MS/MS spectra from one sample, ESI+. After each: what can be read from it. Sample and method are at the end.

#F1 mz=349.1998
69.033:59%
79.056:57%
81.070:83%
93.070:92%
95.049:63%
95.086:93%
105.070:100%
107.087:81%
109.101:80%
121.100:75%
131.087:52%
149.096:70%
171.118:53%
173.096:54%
Ion C20H29O5+, likely [M+H]+ of C20H28O5; structure open. Elutes at 6.6 min.
Peak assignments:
  173.096 C12H13O+
  149.096 C10H13O+
  109.101 C8H13+
  105.070 C8H9+
  95.086 C7H11+
  95.049 C6H7O+
  93.070 C7H9+
  81.070 C6H9+
  69.033 C4H5O+

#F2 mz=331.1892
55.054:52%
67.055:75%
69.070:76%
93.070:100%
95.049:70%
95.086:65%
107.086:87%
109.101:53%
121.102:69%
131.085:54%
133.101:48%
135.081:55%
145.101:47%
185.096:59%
Ion C20H27O4+, likely [M+H]+ of C20H26O4; structure open. Elutes at 6.6 min.
Peak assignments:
  185.096 C13H13O+
  145.101 C11H13+
  135.081 C9H11O+
  133.101 C10H13+
  131.085 C10H11+
  121.102 C9H13+
  109.101 C8H13+
  107.086 C8H11+
  95.086 C7H11+
  95.049 C6H7O+
  93.070 C7H9+
  69.070 C5H9+
  67.055 C5H7+
  55.054 C4H7+

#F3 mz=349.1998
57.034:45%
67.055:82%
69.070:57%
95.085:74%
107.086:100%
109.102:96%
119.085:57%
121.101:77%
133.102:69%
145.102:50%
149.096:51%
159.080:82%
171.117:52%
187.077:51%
Ion C20H29O5+, likely [M+H]+ of C20H28O5; structure open. Elutes at 6.6 min.
Peak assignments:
  171.117 C13H15+
  159.080 C11H11O+
  149.096 C10H13O+
  145.102 C11H13+
  133.102 C10H13+
  121.101 C9H13+
  119.085 C9H11+
  109.102 C8H13+
  107.086 C8H11+
  95.085 C7H11+
  69.070 C5H9+
  67.055 C5H7+
  57.034 C3H5O+

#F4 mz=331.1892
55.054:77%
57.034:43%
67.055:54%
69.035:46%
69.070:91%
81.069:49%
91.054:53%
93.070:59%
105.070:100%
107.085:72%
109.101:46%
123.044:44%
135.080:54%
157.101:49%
Ion C20H27O4+, likely [M+H]+ of C20H26O4; structure open. Elutes at 6.6 min.
Peak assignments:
  157.101 C12H13+
  135.080 C9H11O+
  123.044 C7H7O2+
  109.101 C8H13+
  107.085 C8H11+
  105.070 C8H9+
  93.070 C7H9+
  91.054 C7H7+
  81.069 C6H9+
  69.070 C5H9+
  67.055 C5H7+
  57.034 C3H5O+
  55.054 C4H7+

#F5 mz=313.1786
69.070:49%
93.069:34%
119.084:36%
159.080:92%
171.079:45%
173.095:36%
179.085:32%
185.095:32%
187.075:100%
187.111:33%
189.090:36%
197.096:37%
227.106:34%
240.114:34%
The ion is C20H25O3+. Elutes at 6.5 min.
Peak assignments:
  240.114 C16H16O2+•
  227.106 C15H15O2+
  197.096 C14H13O+
  187.075 C12H11O2+
  179.085 C14H11+
  159.080 C11H11O+
  69.070 C5H9+

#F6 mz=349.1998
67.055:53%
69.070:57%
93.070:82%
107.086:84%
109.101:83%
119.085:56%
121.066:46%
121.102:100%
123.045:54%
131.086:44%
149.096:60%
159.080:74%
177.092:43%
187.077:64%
Ion C20H29O5+, likely [M+H]+ of C20H28O5; structure open. Elutes at 6.6 min.
Peak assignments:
  177.092 C11H13O2+
  159.080 C11H11O+
  149.096 C10H13O+
  131.086 C10H11+
  123.045 C7H7O2+
  121.102 C9H13+
  121.066 C8H9O+
  119.085 C9H11+
  109.101 C8H13+
  107.086 C8H11+
  93.070 C7H9+
  69.070 C5H9+
  67.055 C5H7+

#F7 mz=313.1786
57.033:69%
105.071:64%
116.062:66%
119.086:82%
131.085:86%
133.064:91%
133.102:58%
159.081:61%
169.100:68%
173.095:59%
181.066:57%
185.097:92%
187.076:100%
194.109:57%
The ion is C20H25O3+. Elutes at 6.6 min.
Peak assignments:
  194.109 C15H14+•
  187.076 C12H11O2+
  185.097 C13H13O+
  181.066 C13H9O+
  159.081 C11H11O+
  133.064 C9H9O+
  131.085 C10H11+
  119.086 C9H11+
  116.062 C9H8+•
  105.071 C8H9+
  57.033 C3H5O+

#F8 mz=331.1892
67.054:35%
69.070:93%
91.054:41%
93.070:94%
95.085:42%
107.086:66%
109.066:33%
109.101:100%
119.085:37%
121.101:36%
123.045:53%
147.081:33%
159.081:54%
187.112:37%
The ion is C20H27O4+. Elutes at 6.5 min.
Peak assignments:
  187.112 C13H15O+
  159.081 C11H11O+
  147.081 C10H11O+
  123.045 C7H7O2+
  121.101 C9H13+
  119.085 C9H11+
  109.101 C8H13+
  109.066 C7H9O+
  107.086 C8H11+
  95.085 C7H11+
  93.070 C7H9+
  91.054 C7H7+
  69.070 C5H9+
  67.054 C5H7+

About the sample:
Sample origin: Sandwithia guyanensis
Mass spectrometer: 6520 Quadrupole Time-of-Flight LC/MS
Preparation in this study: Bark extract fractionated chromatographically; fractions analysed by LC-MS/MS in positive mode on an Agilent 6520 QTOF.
Fraction: F14
Material: bark
Study: Sandwithia guyanensis extract and fractions
